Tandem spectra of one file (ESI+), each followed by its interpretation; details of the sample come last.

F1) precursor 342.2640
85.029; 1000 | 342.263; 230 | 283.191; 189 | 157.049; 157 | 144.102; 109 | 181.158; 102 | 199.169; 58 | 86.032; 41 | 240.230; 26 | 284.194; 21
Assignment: Lipid: CAR 12:1 (C19H35NO4, [M+H]+). tR 5.5 min.
Assigned peaks: 85.029 C4H5O2+ | 144.102 C7H14NO2+ | 157.049 C7H9O4+ | 181.158 C12H21O+ | 199.169 C12H23O2+ | 283.191 C16H27O4+ loss of C3H9N | 342.263 C19H36NO4+ (precursor)

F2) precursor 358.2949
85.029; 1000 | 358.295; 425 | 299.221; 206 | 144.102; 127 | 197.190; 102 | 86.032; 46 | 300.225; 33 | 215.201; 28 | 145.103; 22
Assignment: [M+H]+ of CAR 13:0, C20H39NO4 (rule-based lipid annotation). The spectrum gives chain length, not branching or attachment site. tR 6.0 min.
Assigned peaks: 85.029 C4H5O2+ | 144.102 C7H14NO2+ | 197.190 C13H25O+ | 299.221 C17H31O4+ loss of C3H9N | 358.295 C20H40NO4+ (precursor)

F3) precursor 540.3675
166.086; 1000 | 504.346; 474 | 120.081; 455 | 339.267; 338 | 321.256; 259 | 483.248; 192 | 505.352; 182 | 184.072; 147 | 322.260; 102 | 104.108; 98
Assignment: C33H49NO5, seen as [M+H]+. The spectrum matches Phe-DCA, N(C(=O)CCC(C)C1CCC2C3CCC4CC(O)CCC4(C)C3CC(O)C12C)C(Cc1ccccc1)C(=O)O (MSI level 2). The isomer Phenylalanine conjugated chenodeoxycholic acid (CC(CCC(=O)NC(Cc1ccccc1)C(=O)O)C1CCC2C3C(O)CC4CC(O)CCC4(C)C3CCC12C) fits about as well. tR 6.6 min.
Assigned peaks: 120.081 C8H10N+ | 166.086 C9H12NO2+ | 339.267 C24H35O+ | 504.346 C33H46NO3+ loss of 2 H2O

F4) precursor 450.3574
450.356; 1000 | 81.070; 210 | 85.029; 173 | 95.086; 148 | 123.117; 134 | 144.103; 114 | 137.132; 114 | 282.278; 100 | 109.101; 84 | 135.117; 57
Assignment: Ion formula C27H48NO4+; adduct and structure open. Class: Prenol lipids. Confidence 1.00. tR 6.8 min.
Assigned peaks: 81.070 C6H9+ | 85.029 C4H5O2+ | 95.086 C7H11+ | 109.101 C8H13+ | 123.117 C9H15+ | 135.117 C10H15+ | 137.132 C10H17+ | 144.103 C7H14NO2+ | 282.278 C18H36NO+ | 450.356 C27H48NO4+ (precursor)

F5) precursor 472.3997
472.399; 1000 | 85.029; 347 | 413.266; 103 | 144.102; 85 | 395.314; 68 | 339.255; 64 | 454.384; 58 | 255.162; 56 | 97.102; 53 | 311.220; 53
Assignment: CAR 20:0;O, C27H53NO5, [M+H]+; acylcarnitine by its class-specific fragments. tR 6.2 min.
Assigned peaks: 85.029 C4H5O2+ | 97.102 C7H13+ | 144.102 C7H14NO2+ | 395.314 C24H43O4+ loss of C3H11NO | 472.399 C27H54NO5+ (precursor)

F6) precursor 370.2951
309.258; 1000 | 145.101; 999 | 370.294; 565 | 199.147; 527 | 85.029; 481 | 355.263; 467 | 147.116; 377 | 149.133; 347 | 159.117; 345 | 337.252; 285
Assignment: [M+H]+ of CAR 14:1, C21H39NO4 (rule-based lipid annotation). tR 6.0 min.
Assigned peaks: 85.029 C4H5O2+ | 145.101 C11H13+ | 147.116 C11H15+ | 149.133 C11H17+ | 159.117 C12H15+ | 199.147 C15H19+ | 370.294 C21H40NO4+ (precursor)

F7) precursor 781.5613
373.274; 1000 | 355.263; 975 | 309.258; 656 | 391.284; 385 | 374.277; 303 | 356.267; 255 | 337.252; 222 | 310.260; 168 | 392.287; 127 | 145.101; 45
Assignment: Ion formula C48H77O8+; adduct and structure open. Class: Steroids and steroid derivatives. Confidence 1.00. tR 6.0 min.
Assigned peaks: 145.101 C11H13+ | 309.258 C23H33+ | 337.252 C24H33O+ | 355.263 C24H35O2+ | 373.274 C24H37O3+ | 391.284 C24H39O4+

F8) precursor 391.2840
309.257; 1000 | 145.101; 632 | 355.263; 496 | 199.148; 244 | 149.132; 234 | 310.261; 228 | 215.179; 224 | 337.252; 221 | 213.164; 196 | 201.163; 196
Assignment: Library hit: 12-Ketolithocholic acid; C24H38O4; [M+H]+; CC(CCC(=O)O)C1CCC2C3CCC4CC(O)CCC4(C)C3CC(=O)C12C. Isomers are not excluded. Belongs to Lipids and lipid-like molecules > Steroids and steroid derivatives. tR 6.0 min.
Assigned peaks: 145.101 C11H13+ | 149.132 C11H17+ | 199.148 C15H19+ | 201.163 C15H21+ | 213.164 C16H21+ | 215.179 C16H23+ | 309.257 C23H33+ loss of CH6O4 | 337.252 C24H33O+ loss of 3 H2O | 355.263 C24H35O2+ loss of 2 H2O

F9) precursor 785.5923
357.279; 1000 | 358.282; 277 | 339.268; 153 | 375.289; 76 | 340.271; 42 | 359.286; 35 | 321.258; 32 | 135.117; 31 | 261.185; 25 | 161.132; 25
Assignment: Ion formula C48H81O8+; adduct and structure open. Class: Steroids and steroid derivatives. Confidence 1.00. tR 6.0 min.
Assigned peaks: 339.268 C24H35O+ | 357.279 C24H37O2+ | 375.289 C24H39O3+
Possible structures for C24H40O4 [2M+H]+ (probability): Deoxycholic acid, CC(CCC(=O)O)C1CCC2C3CCC4CC(O)CCC4(C)C3CC(O)C12C (0.30) | ChenoDeoxyCholic acid, CC(CCC(=O)O)C1CCC2C3C(O)CC4CC(O)CCC4(C)C3CCC12C (0.13) | Hyodeoxycholic acid, CC(CCC(=O)O)C1CCC2C3CC(O)C4CC(O)CCC4(C)C3CCC12C (0.05) | CC(CCC(=O)O)C1CCC2C3CCC4CC(O)CCC4(C)C3C(O)CC12C (0.04) | 1beta,3alpha-Dihydroxy-5beta-cholan-24-oic Acid, CC(CCC(=O)O)C1CCC2C3CCC4CC(O)CC(O)C4(C)C3CCC12C (0.03) | none of these (0.45)

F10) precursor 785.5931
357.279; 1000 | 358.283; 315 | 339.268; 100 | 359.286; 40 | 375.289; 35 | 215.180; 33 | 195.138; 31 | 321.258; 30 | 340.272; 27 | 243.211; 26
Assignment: Ion formula C48H81O8+; adduct and structure open. Class: Steroids and steroid derivatives. Confidence 1.00. tR 6.3 min.
Assigned peaks: 339.268 C24H35O+ | 357.279 C24H37O2+

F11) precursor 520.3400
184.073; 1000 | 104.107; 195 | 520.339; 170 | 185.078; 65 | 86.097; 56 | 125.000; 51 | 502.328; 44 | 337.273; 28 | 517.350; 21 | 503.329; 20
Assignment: [M+H]+ of LPC 18:2, C26H50NO7P (rule-based lipid annotation). Double-bond position and branching are not determined. tR 6.6 min.
Assigned peaks: 86.097 C5H12N+ | 104.107 C5H14NO+ | 125.000 C2H6O4P+ | 184.073 C5H15NO4P+ | 502.328 C26H49NO6P+ loss of H2O | 520.339 C26H51NO7P+ (precursor)

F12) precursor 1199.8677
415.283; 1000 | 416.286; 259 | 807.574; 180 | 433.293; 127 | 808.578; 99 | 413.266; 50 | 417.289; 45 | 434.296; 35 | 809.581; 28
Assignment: Unassigned. tR 6.3 min.

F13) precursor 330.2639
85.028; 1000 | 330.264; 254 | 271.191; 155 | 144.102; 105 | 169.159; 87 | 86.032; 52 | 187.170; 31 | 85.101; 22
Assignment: Fragments are those of a acylcarnitine. Mass fits CAR 11:0, C18H35NO4, as [M+H]+. tR 5.4 min.
Assigned peaks: 85.028 C4H5O2+ | 144.102 C7H14NO2+ | 169.159 C11H21O+ | 271.191 C15H27O4+ loss of C3H9N | 330.264 C18H36NO4+ (precursor)

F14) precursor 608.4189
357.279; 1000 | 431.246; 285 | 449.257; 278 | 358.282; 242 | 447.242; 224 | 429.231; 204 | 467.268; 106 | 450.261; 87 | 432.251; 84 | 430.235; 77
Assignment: No annotation. tR 6.4 min.

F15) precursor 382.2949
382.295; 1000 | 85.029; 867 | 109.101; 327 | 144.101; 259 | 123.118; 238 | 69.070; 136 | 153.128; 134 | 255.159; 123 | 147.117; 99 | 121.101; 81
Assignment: [M+H]+ of CAR 15:2, C22H39NO4 (rule-based lipid annotation). The chain is known only by its carbons and double bonds. tR 5.9 min.
Assigned peaks: 69.070 C5H9+ | 85.029 C4H5O2+ | 109.101 C8H13+ | 121.101 C9H13+ | 123.118 C9H15+ | 144.101 C7H14NO2+ | 147.117 C11H15+ | 153.128 C10H17O+ | 255.159 C14H23O4+ | 382.295 C22H40NO4+ (precursor)

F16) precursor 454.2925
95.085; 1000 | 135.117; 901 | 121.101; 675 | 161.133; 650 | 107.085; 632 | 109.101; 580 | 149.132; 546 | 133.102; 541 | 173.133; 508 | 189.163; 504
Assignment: [M+H]+ of LPE 16:0, C21H44NO7P (rule-based lipid annotation). The spectrum gives chain length, not branching or attachment site. tR 6.8 min.
Assigned peaks: 95.085 C7H11+ | 107.085 C8H11+ | 109.101 C8H13+ | 121.101 C9H13+ | 133.102 C10H13+ | 135.117 C10H15+ | 149.132 C11H17+ | 161.133 C12H17+ | 173.133 C13H17+ | 189.163 C14H21+

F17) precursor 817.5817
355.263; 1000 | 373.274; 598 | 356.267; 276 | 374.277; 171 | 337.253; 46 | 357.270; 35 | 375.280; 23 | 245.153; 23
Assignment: Ion formula C48H81O10+; adduct and structure open. Class: Steroids and steroid derivatives. Confidence 1.00. tR 5.6 min.
Assigned peaks: 337.253 C24H33O+ | 355.263 C24H35O2+ | 373.274 C24H37O3+
Possible structures for C24H40O5 [2M+H]+ (probability): cholic acid, CC(CCC(=O)O)C1CCC2C3C(O)CC4CC(O)CCC4(C)C3CC(O)C12C (0.30) | none of these (0.70)

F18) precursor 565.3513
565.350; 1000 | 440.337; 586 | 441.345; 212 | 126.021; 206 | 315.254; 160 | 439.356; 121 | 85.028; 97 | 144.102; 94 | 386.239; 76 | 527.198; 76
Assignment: Likely formula C27H52N2O8S ([M+H]+, ion C27H53N2O8S+). Class: Fatty Acyls. Confidence 0.94. tR 5.4 min.
Assigned peaks: 85.028 C4H5O2+ | 144.102 C7H14NO2+ | 440.337 C25H46NO5+ | 565.350 C27H53N2O8S+ (precursor)
Possible structures for C27H52N2O8S [M+H]+ (probability): C[N+](C)(C)CC(CC(=O)[O-])OC(=O)CCCCCCCCCCCCCCCCC(=O)NCCS(=O)(=O)O (in silico) (0.22) | none of these (0.78)

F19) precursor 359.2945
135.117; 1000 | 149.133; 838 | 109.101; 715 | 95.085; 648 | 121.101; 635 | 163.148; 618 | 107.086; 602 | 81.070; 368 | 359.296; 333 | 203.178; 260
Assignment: Ion formula C24H39O2+; adduct and structure open. Class: Steroids and steroid derivatives. Confidence 1.00. tR 7.3 min.
Assigned peaks: 81.070 C6H9+ | 95.085 C7H11+ | 107.086 C8H11+ | 109.101 C8H13+ | 121.101 C9H13+ | 135.117 C10H15+ | 149.133 C11H17+ | 163.148 C12H19+ | 203.178 C15H23+ | 359.296 C24H39O2+ (precursor)

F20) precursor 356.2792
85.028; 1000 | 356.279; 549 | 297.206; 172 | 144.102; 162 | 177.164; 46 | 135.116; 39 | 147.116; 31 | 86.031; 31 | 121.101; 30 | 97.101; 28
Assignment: acylcarnitine; CAR 13:1; C20H37NO4; [M+H]+. tR 5.8 min.
Assigned peaks: 85.028 C4H5O2+ | 144.102 C7H14NO2+ | 177.164 C13H21+ | 297.206 C17H29O4+ loss of C3H9N | 356.279 C20H38NO4+ (precursor)

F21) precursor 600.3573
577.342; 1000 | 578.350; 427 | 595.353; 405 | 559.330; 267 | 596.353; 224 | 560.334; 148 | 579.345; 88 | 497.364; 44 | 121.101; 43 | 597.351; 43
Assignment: Unknown. tR 6.8 min.

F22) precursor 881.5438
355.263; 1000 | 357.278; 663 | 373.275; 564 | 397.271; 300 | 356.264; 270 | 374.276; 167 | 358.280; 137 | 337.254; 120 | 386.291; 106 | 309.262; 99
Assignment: Not annotated. tR 5.7 min.

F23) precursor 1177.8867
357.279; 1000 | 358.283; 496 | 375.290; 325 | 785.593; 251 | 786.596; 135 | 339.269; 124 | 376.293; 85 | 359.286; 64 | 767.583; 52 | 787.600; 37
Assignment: Unknown. tR 6.3 min.

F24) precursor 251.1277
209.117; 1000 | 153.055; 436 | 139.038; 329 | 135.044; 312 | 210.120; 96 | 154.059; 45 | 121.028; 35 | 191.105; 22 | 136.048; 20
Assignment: Likely formula C14H18O4 ([M+H]+, ion C14H19O4+). Confidence 0.79. tR 5.8 min.
Assigned peaks: 135.044 C8H7O2+ | 139.038 C7H7O3+ | 153.055 C8H9O3+ loss of C6H10O | 209.117 C12H17O3+ loss of C2H2O

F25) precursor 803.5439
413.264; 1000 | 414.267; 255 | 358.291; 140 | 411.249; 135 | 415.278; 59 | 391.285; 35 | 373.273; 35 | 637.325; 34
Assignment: Ion formula C48H76NaO8+; adduct and structure open. Class: Steroids and steroid derivatives. Confidence 1.00. tR 6.1 min.
Assigned peaks: 411.249 C24H36NaO4+ | 413.264 C24H38NaO4+

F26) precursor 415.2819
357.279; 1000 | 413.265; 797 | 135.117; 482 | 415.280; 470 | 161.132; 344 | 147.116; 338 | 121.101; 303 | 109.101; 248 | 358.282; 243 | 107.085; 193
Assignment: [M+Na]+ of C24H40O4: Deoxycholic acid, CC(CCC(=O)O)C1CCC2C3CCC4CC(O)CCC4(C)C3CC(O)C12C, or an isomer much like it. Class: Steroids and steroid derivatives. Confidence 0.94. tR 6.0 min.
Assigned peaks: 107.085 C8H11+ | 109.101 C8H13+ | 121.101 C9H13+ | 135.117 C10H15+ | 147.116 C11H15+ | 161.132 C12H17+ | 357.279 C24H37O2+ loss of H3NaO2 | 415.280 C24H40NaO4+ (precursor)
Possible structures for C24H40O4 [M+Na]+ (probability): Deoxycholic acid, CC(CCC(=O)O)C1CCC2C3CCC4CC(O)CCC4(C)C3CC(O)C12C (0.45) | CC(CCC(=O)O)C1CCC2C3CCC4CC(O)CCC4(C)C3C(O)CC12C (0.06) | ChenoDeoxyCholic acid, CC(CCC(=O)O)C1CCC2C3C(O)CC4CC(O)CCC4(C)C3CCC12C (0.05) | CC(CCC(=O)O)C1CC(O)C2C3CCC4CC(O)CCC4(C)C3CCC12C (0.03) | Avideoxycholic acid, CC(CCC(=O)O)C1C(O)CC2C3CCC4CC(O)CCC4(C)C3CCC21C (0.03) | none of these (0.38)

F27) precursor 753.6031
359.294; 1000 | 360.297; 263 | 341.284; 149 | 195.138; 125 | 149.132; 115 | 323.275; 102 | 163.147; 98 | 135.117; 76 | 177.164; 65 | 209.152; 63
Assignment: Ion formula C48H81O6+; adduct and structure open. Class: Steroids and steroid derivatives. Confidence 1.00. tR 7.2 min.
Assigned peaks: 135.117 C10H15+ | 149.132 C11H17+ | 163.147 C12H19+ | 177.164 C13H21+ | 195.138 C12H19O2+ | 341.284 C24H37O+ | 359.294 C24H39O2+

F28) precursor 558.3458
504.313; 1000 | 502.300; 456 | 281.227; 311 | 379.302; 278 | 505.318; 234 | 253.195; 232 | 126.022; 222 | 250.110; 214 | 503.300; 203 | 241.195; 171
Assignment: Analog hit: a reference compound | CC(CCC(O)C(C)C(=O)NCCS(=O)(=O)O)C1CCC2C3C(O)CC4CC(O)CCC4(C)C3CC(O)C12C | [M+H]+ | delta -15.9949 | -O. Formula C29H51NO7S, [M+H]+. The link is tentative. tR 5.5 min.
Assigned peaks: 126.022 C2H8NO3S+ | 241.195 C18H25+ | 250.110 C10H20NO4S+ | 253.195 C19H25+ | 281.227 C21H29+ | 379.302 C24H43OS+ | 504.313 C29H46NO4S+ loss of 3 H2O

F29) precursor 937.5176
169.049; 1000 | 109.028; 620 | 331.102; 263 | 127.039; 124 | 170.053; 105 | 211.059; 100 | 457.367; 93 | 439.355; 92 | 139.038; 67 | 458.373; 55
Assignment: Ion formula C49H77O17+; adduct and structure open. Class: Prenol lipids. Confidence 0.94. tR 6.9 min.
Assigned peaks: 109.028 C6H5O2+ | 127.039 C6H7O3+ | 169.049 C8H9O4+ | 211.059 C10H11O5+ | 331.102 C14H19O9+ | 439.355 C30H47O2+ | 457.367 C30H49O3+

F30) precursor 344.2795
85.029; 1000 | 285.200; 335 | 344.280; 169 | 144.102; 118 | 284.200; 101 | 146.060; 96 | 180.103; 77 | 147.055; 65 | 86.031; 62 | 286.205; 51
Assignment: Ion formula C19H38NO4+; adduct and structure open. Class: Fatty Acyls. Confidence 1.00. tR 5.7 min.
Assigned peaks: 85.029 C4H5O2+ | 144.102 C7H14NO2+ | 180.103 C10H14NO2+ | 344.280 C19H38NO4+ (precursor)

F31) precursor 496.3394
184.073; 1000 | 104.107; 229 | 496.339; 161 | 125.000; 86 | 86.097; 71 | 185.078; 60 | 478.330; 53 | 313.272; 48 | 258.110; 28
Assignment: Fragments are those of a lysophosphatidylcholine. Mass fits LPC 16:0, C24H50NO7P, as [M+H]+. Branching and the place of the chain on the backbone are not determined. tR 6.8 min.
Assigned peaks: 86.097 C5H12N+ | 104.107 C5H14NO+ | 125.000 C2H6O4P+ | 184.073 C5H15NO4P+ | 313.272 C19H37O3+ | 478.330 C24H49NO6P+ loss of H2O | 496.339 C24H51NO7P+ (precursor)

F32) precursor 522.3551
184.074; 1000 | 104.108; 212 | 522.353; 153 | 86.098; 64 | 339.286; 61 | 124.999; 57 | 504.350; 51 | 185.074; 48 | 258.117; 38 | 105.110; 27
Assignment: Fragments are those of a lysophosphatidylcholine. Mass fits LPC 18:1, C26H52NO7P, as [M+H]+. Double-bond position and branching are not determined. tR 7.0 min.
Assigned peaks: 104.108 C5H14NO+ | 124.999 C2H6O4P+ | 184.074 C5H15NO4P+ | 522.353 C26H53NO7P+ (precursor)

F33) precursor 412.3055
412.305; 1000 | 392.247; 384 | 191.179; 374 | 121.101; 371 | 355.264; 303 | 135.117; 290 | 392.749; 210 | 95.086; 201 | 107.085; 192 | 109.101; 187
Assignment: acylcarnitine; CAR 16:2;O; C23H41NO5; [M+H]+. tR 6.0 min.
Assigned peaks: 95.086 C7H11+ | 107.085 C8H11+ | 109.101 C8H13+ | 121.101 C9H13+ | 135.117 C10H15+ | 191.179 C14H23+ | 412.305 C23H42NO5+ (precursor)

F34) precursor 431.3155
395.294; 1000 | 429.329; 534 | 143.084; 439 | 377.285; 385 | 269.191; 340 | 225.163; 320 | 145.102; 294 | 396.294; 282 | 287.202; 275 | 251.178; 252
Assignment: Ion formula C27H43O4+; adduct and structure open. Class: Steroids and steroid derivatives. Confidence 1.00. tR 6.1 min.
Assigned peaks: 225.163 C17H21+ | 269.191 C19H25O+ | 287.202 C19H27O2+ | 377.285 C27H37O+ loss of 3 H2O | 395.294 C27H39O2+ loss of 2 H2O
Possible structures (probability): CC(CCCC(C)C1CCC2C3C(O)CC4CC(O)C(O)CC4(C)C3CC(O)C12C)C(=O)O as [M+H-2H2O]+ (0.13) | CC1=C(CCC(C)CO)OC2CC3C4CCC5CC(O)CCC5(C)C4CC(=O)C3(C)C12 as [M+H]+ (0.05) | none of these (0.82)

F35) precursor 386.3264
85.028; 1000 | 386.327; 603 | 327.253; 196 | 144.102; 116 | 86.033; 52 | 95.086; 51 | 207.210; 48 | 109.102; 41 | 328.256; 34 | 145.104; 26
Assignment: Lipid: CAR 15:0 (C22H43NO4, [M+H]+). Branching and the place of the chain on the backbone are not determined. tR 6.4 min.
Assigned peaks: 85.028 C4H5O2+ | 95.086 C7H11+ | 109.102 C8H13+ | 144.102 C7H14NO2+ | 207.210 C15H27+ | 327.253 C19H35O4+ loss of C3H9N | 386.327 C22H44NO4+ (precursor)

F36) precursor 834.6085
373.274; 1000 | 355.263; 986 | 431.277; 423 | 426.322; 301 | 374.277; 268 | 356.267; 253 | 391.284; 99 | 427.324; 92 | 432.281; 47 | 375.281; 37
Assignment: Ion formula C48H84NO10+; adduct and structure open. Class: Steroids and steroid derivatives. Confidence 0.97. tR 5.6 min.
Assigned peaks: 355.263 C24H35O2+ | 373.274 C24H37O3+ | 391.284 C24H39O4+ | 426.322 C24H44NO5+ | 431.277 C26H39O5+

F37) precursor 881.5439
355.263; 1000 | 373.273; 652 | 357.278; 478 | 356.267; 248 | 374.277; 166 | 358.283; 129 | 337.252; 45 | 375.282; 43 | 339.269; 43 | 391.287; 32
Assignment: Not annotated. tR 5.6 min.

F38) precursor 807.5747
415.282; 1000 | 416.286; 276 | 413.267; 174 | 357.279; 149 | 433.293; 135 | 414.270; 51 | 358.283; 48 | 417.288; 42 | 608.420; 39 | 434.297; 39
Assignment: Ion formula C48H80NaO8+; adduct and structure open. Class: Steroids and steroid derivatives. Confidence 1.00. tR 6.3 min.
Assigned peaks: 357.279 C24H37O2+

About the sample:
Sample origin: Acinonyx jubatus
Mass spectrometer: maXis
Sample metadata: method: C18 positive ESI maXis; treatment: original diet (Special Beef); material: feces; health: healthy
Title: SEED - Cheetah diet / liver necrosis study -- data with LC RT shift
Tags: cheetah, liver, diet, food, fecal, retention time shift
